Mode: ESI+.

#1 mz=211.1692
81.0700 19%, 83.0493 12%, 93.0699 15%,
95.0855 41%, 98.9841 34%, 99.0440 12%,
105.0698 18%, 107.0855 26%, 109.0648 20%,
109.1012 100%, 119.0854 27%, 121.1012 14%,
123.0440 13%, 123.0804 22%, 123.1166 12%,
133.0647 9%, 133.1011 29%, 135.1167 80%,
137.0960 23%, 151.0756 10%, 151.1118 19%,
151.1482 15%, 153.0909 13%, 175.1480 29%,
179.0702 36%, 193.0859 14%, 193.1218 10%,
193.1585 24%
Peaks explained: 135.1167 C10H15+, 109.1012 C8H13+. Composition C13H23O2+; not identified further. Retention 3.1 min.

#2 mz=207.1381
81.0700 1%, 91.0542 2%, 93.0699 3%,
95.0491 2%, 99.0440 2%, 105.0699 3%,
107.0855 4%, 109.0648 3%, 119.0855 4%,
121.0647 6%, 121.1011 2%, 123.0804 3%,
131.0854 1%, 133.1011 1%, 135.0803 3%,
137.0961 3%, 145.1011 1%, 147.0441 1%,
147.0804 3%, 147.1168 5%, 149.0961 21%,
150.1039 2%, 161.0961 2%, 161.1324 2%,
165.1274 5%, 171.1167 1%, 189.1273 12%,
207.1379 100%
Assigned ions: 189.1273 C13H17O+, 149.0961 C10H13O+, 121.0647 C8H9O+. Composition C13H19O2+; not identified further. Retention 3.1 min.

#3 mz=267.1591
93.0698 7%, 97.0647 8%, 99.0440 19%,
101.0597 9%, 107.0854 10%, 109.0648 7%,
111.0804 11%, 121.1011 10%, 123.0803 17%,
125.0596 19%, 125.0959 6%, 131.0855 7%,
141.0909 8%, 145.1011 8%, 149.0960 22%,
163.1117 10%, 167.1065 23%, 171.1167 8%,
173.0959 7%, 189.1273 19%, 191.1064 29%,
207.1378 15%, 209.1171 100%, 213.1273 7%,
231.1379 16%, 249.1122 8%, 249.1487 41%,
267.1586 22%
Assigned ions: 249.1487 C15H21O3+, 209.1171 C12H17O3+, 191.1064 C12H15O2+, 167.1065 C10H15O2+. Composition C15H23O4+; not identified further. Retention 3.1 min.

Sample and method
Organism listed for the study: Homo sapiens
MS platform: Q Exactive
Preparation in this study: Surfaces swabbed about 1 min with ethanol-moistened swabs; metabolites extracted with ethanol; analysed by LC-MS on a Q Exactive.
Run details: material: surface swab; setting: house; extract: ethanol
Title: Homechem LCMS data
